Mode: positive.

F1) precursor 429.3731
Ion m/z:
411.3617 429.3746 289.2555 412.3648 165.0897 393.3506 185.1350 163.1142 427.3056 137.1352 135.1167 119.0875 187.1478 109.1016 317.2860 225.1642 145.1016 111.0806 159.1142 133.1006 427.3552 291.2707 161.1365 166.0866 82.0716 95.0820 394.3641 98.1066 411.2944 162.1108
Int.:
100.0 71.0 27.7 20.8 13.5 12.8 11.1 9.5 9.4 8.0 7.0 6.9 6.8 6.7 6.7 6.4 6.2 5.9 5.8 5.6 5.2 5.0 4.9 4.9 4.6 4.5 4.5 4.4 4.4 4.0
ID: Ion formula C29H49O2+; adduct and structure open. (p = 0.98). Elutes at 8.2 min.
Annotated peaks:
  429.3746 = precursor
  411.3617 = C29H47O+ (H2O lost)
  317.2860 = C22H37O+
  225.1642 = C17H21+
  187.1478 = C14H19+
  145.1016 = C11H13+
  135.1167 = C10H15+
  133.1006 = C10H13+
  111.0806 = C7H11O+
  109.1016 = C8H13+

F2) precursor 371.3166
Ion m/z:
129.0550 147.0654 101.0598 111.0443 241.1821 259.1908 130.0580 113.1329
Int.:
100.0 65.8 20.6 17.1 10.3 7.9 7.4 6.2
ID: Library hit: Di(2-ethylhexyl) adipate; C22H42O4; [M+H]+; CCCCC(CC)COC(=O)CCCCC(=O)OCC(CC)CCCC. Elutes at 8.3 min.
Annotated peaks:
  259.1908 = C14H27O4+ (*OC(=O)CCCCC(=O)OCC(CC)CCCC)
  147.0654 = C6H11O4+
  129.0550 = C6H9O3+
  111.0443 = C6H7O2+
  101.0598 = C5H9O2+

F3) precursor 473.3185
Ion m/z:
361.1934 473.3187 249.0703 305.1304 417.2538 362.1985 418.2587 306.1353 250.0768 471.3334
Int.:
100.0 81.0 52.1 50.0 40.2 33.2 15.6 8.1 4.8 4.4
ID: Ion C29H46O3P+, likely [M+H]+ of C29H45O3P; structure open. (p = 0.92). Elutes at 8.3 min.
Annotated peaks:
  473.3187 = precursor
  361.1934 = C21H30O3P+
  305.1304 = C17H22O3P+
Candidates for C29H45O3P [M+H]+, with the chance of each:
  0.25 CC(C)(C)c1ccc(OP(C)(=O)Oc2ccc(C(C)(C)C)cc2C(C)(C)C)c(C(C)(C)C)c1
  0.14 bis(2,4-ditert-butylphenyl) methyl phosphite, COP(Oc1ccc(C(C)(C)C)cc1C(C)(C)C)Oc1ccc(C(C)(C)C)cc1C(C)(C)C
  0.11 Cc1cc(C(C)(C)C)c(OP(O)Oc2ccc(C(C)(C)C)cc2C(C)(C)C)c(C(C)(C)C)c1
  0.50 not listed

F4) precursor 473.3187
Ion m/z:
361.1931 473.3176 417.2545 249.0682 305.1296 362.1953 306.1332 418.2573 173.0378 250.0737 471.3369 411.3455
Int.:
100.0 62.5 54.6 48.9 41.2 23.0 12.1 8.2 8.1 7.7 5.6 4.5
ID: Ion C29H46O3P+, likely [M+H]+ of C29H45O3P; structure open. Likely class: Benzene and substituted derivatives. (p = 0.93). Elutes at 8.3 min.
Annotated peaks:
  473.3176 = precursor
  361.1931 = C21H30O3P+
  249.0682 = C13H14O3P+
Candidates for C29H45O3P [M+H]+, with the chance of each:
  0.25 CC(C)(C)c1ccc(OP(C)(=O)Oc2ccc(C(C)(C)C)cc2C(C)(C)C)c(C(C)(C)C)c1
  0.14 bis(2,4-ditert-butylphenyl) methyl phosphite, COP(Oc1ccc(C(C)(C)C)cc1C(C)(C)C)Oc1ccc(C(C)(C)C)cc1C(C)(C)C
  0.11 Cc1cc(C(C)(C)C)c(OP(O)Oc2ccc(C(C)(C)C)cc2C(C)(C)C)c(C(C)(C)C)c1
  0.50 not listed

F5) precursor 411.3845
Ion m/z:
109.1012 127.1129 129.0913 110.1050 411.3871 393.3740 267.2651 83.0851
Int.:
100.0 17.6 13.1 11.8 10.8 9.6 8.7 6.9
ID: Ion formula C26H51O3+; adduct and structure open. (p = 1.00). Elutes at 8.3 min.
Annotated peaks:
  411.3871 = precursor
  393.3740 = C26H49O2+ (H2O lost)
  129.0913 = C7H13O2+
  127.1129 = C8H15O+
  109.1012 = C8H13+
  83.0851 = C6H11+

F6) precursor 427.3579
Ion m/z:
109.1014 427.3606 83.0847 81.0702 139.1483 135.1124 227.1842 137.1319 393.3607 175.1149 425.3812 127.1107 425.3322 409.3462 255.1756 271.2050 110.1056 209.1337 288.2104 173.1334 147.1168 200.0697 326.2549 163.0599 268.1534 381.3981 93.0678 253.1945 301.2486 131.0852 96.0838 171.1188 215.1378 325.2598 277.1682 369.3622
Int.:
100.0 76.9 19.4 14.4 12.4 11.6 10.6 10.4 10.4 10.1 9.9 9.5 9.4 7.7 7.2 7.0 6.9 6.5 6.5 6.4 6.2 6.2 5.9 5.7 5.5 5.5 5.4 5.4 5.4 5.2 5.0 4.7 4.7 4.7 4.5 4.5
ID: Ion formula C29H47O2+; adduct and structure open. (p = 0.98). Elutes at 8.3 min.
Annotated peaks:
  427.3606 = precursor
  409.3462 = C29H45O+ (H2O lost)
  255.1756 = C18H23O+
  209.1337 = C16H17+
  173.1334 = C13H17+
  147.1168 = C11H15+
  139.1483 = C10H19+
  137.1319 = C10H17+
  131.0852 = C10H11+
  109.1014 = C8H13+
  81.0702 = C6H9+
Candidates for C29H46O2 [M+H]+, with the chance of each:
  0.05 CC(C)=CCCC(C)C1CCC2C3C(O)C=C4C(C)(CCC(O)C45CC5)C3CCC12C
  0.05 CC(=CCCC(C)C1CCC2C3CC=C4C(C)(C)C(=O)CCC4(C)C3CCC12C)CO
  0.04 CC(C)=CC(O)CC(C)C1CCC2C3CC=C4C(C)(C)C(=O)CCC4(C)C3CCC12C
  0.86 not listed

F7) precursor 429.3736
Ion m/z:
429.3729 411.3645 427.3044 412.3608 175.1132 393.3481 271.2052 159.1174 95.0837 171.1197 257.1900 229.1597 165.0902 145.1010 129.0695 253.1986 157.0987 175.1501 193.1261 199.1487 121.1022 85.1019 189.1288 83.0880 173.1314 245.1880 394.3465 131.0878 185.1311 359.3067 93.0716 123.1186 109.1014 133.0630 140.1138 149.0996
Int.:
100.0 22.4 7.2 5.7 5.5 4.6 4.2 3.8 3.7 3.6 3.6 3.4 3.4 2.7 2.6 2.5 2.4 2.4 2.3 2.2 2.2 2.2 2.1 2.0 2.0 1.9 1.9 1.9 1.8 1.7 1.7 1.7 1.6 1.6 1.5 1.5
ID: Ion formula C29H49O2+; adduct and structure open. (p = 0.97). Elutes at 8.5 min.
Annotated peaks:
  429.3729 = precursor
  411.3645 = C29H47O+ (H2O lost)
  257.1900 = C18H25O+
  229.1597 = C16H21O+
  199.1487 = C15H19+
  189.1288 = C13H17O+
  175.1132 = C12H15O+
  159.1174 = C12H15+
  145.1010 = C11H13+
  129.0695 = C10H9+
  121.1022 = C9H13+
  109.1014 = C8H13+
  85.1019 = C6H13+

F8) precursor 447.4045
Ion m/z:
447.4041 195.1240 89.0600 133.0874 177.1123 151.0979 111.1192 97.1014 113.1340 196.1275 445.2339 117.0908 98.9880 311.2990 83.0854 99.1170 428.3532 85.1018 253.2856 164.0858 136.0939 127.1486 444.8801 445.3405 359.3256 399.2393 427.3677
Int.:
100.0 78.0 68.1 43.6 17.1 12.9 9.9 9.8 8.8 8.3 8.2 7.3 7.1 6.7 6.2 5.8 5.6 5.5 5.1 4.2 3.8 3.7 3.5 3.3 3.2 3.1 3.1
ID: Ion C26H55O5+, likely [M+H]+ of C26H54O5; structure open. (p = 0.92). Elutes at 8.5 min.
Annotated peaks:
  447.4041 = precursor
  195.1240 = C8H19O5+
  127.1486 = C9H19+
  117.0908 = C6H13O2+
  99.1170 = C7H15+
  97.1014 = C7H13+
  85.1018 = C6H13+
  83.0854 = C6H11+
Candidates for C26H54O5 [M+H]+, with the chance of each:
  0.49 2-[2-[2-(2-octadecoxyethoxy)ethoxy]ethoxy]ethanol, CCCCCCCCCCCCCCCCCCOCCOCCOCCOCCO
  0.51 not listed

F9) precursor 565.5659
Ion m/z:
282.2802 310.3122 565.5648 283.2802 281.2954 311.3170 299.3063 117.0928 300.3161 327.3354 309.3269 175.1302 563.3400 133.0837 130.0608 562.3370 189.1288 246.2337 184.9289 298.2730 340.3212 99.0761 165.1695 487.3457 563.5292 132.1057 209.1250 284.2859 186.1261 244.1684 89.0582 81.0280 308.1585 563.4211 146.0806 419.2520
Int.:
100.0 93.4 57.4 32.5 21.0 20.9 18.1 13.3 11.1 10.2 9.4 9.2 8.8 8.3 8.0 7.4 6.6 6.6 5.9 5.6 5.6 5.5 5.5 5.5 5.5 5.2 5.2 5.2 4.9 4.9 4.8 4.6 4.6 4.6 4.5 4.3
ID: Unknown. Elutes at 8.8 min.

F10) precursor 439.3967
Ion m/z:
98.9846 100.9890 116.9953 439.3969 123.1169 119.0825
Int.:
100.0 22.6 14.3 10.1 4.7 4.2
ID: Unknown. Elutes at 8.9 min.

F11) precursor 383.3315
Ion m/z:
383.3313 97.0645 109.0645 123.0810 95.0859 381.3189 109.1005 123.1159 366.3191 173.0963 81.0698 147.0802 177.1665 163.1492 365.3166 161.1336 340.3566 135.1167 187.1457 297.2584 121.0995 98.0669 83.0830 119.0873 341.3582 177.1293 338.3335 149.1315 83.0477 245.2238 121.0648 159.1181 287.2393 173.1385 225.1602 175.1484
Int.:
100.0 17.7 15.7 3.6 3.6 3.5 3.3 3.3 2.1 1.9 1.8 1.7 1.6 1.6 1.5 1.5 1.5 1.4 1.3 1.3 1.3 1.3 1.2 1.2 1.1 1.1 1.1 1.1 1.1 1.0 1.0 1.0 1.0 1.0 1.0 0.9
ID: Ion formula C27H43O+; adduct and structure open. (p = 1.00). Elutes at 8.9 min.
Annotated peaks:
  383.3313 = precursor
  297.2584 = C22H33+ (C5H10O lost)
  175.1484 = C13H19+
  173.0963 = C12H13O+
  163.1492 = C12H19+
  161.1336 = C12H17+
  159.1181 = C12H15+
  147.0802 = C10H11O+
  135.1167 = C10H15+
  123.0810 = C8H11O+
  121.0648 = C8H9O+
  109.1005 = C8H13+
  109.0645 = C7H9O+
  97.0645 = C6H9O+
  95.0859 = C7H11+
  81.0698 = C6H9+
Candidates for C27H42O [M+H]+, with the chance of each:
  0.30 CC(C)=CCCC(C)C1CCC2C3CC=C4CC(=O)CCC4(C)C3CCC12C
  0.06 CCC(C)C=CC(C)C1CCC2C3CCC4=CC(=O)CCC4(C)C3CCC12C
  0.64 not listed

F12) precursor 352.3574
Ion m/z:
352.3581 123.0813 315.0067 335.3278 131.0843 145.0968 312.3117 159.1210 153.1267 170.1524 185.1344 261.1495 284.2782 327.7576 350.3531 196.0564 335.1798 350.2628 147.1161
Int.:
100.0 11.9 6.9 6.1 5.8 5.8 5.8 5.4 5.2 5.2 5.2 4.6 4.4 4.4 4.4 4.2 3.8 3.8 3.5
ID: Not annotated. Elutes at 9.0 min.

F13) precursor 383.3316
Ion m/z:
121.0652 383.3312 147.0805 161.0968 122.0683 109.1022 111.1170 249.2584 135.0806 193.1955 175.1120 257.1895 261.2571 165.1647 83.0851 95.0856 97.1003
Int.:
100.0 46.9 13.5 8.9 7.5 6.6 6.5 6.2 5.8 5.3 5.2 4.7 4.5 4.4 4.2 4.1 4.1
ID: Ion formula C27H43O+; adduct and structure open. (p = 0.93). Elutes at 9.0 min.
Annotated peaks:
  383.3312 = precursor
  249.2584 = C18H33+
  193.1955 = C14H25+
  175.1120 = C12H15O+
  165.1647 = C12H21+
  161.0968 = C11H13O+
  147.0805 = C10H11O+
  135.0806 = C9H11O+
  121.0652 = C8H9O+
  111.1170 = C8H15+
  109.1022 = C8H13+
  95.0856 = C7H11+
  83.0851 = C6H11+

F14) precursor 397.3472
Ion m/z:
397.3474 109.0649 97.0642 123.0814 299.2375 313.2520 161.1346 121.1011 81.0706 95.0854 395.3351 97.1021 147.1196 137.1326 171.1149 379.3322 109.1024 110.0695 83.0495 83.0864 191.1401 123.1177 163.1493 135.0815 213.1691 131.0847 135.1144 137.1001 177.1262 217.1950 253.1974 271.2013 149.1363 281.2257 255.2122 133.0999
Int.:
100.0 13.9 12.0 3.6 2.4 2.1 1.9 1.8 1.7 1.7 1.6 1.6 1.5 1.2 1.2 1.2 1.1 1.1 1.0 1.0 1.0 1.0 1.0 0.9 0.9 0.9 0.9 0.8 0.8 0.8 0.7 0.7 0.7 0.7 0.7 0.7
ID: Ion C28H45O+, likely [M+H]+ of C28H44O; structure open. (p = 0.92). Elutes at 9.1 min.
Annotated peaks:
  397.3474 = precursor
  299.2375 = C21H31O+ (C7H14 lost)
  255.2122 = C19H27+
  217.1950 = C16H25+
  163.1493 = C12H19+
  137.1326 = C10H17+
  135.0815 = C9H11O+
  123.1177 = C9H15+
  123.0814 = C8H11O+
  121.1011 = C9H13+
  109.1024 = C8H13+
  109.0649 = C7H9O+
  97.1021 = C7H13+
  97.0642 = C6H9O+
  95.0854 = C7H11+
  83.0864 = C6H11+
  83.0495 = C5H7O+
  81.0706 = C6H9+
Candidates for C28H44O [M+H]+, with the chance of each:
  0.30 Ergosta-4,24(28)-dien-3-one, C=C(CCC(C)C1CCC2C3CCC4=CC(=O)CCC4(C)C3CCC12C)C(C)C
  0.04 CCC(C=CCC1CCC2C3CCC4=CC(=O)CCC4(C)C3CCC12C)C(C)C
  0.66 not listed

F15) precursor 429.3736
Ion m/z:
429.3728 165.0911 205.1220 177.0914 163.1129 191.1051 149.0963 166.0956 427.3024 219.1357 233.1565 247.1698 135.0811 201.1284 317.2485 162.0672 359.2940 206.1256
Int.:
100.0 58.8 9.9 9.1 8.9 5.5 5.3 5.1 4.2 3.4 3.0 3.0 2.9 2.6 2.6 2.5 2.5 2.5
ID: Ion formula C29H49O2+; adduct and structure open. (p = 0.98). Elutes at 9.1 min.
Annotated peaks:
  429.3728 = precursor
  359.2940 = C24H39O2+ (C5H10 lost)
  317.2485 = C21H33O2+
  247.1698 = C16H23O2+
  205.1220 = C13H17O2+
  201.1284 = C14H17O+
  177.0914 = C11H13O2+
  165.0911 = C10H13O2+
  163.1129 = C11H15O+
  149.0963 = C10H13O+
  135.0811 = C9H11O+
Candidates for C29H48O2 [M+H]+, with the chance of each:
  0.26 Cc1c(C)c2c(c(C)c1O)CCC(C)(C=CCC(C)CCCC(C)CCCC(C)C)O2
  0.74 not listed

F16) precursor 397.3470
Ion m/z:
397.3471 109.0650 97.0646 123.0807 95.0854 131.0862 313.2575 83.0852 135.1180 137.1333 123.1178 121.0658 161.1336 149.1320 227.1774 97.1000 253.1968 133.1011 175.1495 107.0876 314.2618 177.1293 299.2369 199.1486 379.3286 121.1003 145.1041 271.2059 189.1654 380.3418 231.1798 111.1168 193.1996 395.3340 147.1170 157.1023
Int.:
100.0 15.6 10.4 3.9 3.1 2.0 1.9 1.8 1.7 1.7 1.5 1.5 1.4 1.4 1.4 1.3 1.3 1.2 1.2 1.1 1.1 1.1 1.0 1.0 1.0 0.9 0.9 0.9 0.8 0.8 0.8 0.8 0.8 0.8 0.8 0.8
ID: Ion C28H45O+, likely [M+H]+ of C28H44O; structure open. (p = 0.91). Elutes at 9.1 min.
Annotated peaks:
  397.3471 = precursor
  299.2369 = C21H31O+ (C7H14 lost)
  271.2059 = C19H27O+
  253.1968 = C19H25+
  199.1486 = C15H19+
  175.1495 = C13H19+
  161.1336 = C12H17+
  157.1023 = C12H13+
  149.1320 = C11H17+
  147.1170 = C11H15+
  137.1333 = C10H17+
  135.1180 = C10H15+
  133.1011 = C10H13+
  131.0862 = C10H11+
  123.1178 = C9H15+
  123.0807 = C8H11O+
  121.0658 = C8H9O+
  111.1168 = C8H15+
  109.0650 = C7H9O+
  97.0646 = C6H9O+
  95.0854 = C7H11+
  83.0852 = C6H11+
Candidates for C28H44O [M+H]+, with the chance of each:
  0.30 Ergosta-4,24(28)-dien-3-one, C=C(CCC(C)C1CCC2C3CCC4=CC(=O)CCC4(C)C3CCC12C)C(C)C
  0.04 CCC(C=CCC1CCC2C3CCC4=CC(=O)CCC4(C)C3CCC12C)C(C)C
  0.66 not listed

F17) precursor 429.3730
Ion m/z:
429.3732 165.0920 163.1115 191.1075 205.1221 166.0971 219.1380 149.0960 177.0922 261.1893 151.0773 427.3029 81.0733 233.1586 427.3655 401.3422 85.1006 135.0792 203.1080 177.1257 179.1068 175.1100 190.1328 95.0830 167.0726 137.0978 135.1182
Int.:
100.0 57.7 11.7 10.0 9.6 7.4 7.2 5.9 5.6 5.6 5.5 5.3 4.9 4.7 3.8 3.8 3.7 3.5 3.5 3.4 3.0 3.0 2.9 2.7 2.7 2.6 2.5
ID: Ion formula C29H49O2+; adduct and structure open. (p = 0.98). Elutes at 9.1 min.
Annotated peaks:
  429.3732 = precursor
  401.3422 = C27H45O2+ (C2H4 lost)
  219.1380 = C14H19O2+
  205.1221 = C13H17O2+
  203.1080 = C13H15O2+
  191.1075 = C12H15O2+
  179.1068 = C11H15O2+
  177.0922 = C11H13O2+
  165.0920 = C10H13O2+
  163.1115 = C11H15O+
  149.0960 = C10H13O+
  85.1006 = C6H13+
Candidates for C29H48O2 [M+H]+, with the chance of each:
  0.26 Cc1c(C)c2c(c(C)c1O)CCC(C)(C=CCC(C)CCCC(C)CCCC(C)C)O2
  0.74 not listed

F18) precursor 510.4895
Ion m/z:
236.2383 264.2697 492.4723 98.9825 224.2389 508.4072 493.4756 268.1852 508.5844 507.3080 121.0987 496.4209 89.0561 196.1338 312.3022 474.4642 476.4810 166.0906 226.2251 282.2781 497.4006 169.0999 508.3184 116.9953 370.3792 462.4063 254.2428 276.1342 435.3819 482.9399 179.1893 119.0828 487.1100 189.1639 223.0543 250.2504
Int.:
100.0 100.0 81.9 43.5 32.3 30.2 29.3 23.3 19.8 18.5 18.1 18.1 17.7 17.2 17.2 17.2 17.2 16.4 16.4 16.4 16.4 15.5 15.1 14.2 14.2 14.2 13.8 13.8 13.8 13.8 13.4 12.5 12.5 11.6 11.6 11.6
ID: Level 3: Cer 32:1;O2 | C32H63NO3 | [M+H]+. Elutes at 9.3 min.
Annotated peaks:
  264.2697 = C18H34N+
  236.2383 = C16H30N+
  196.1338 = C11H18NO2+
  189.1639 = C14H21+

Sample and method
Organism: Homo sapiens
Mass spectrometer: maXis impact HD
Sample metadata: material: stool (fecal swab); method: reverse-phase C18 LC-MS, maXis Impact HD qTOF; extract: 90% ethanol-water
Data set: American Gut Phase 1 - Metabolomics
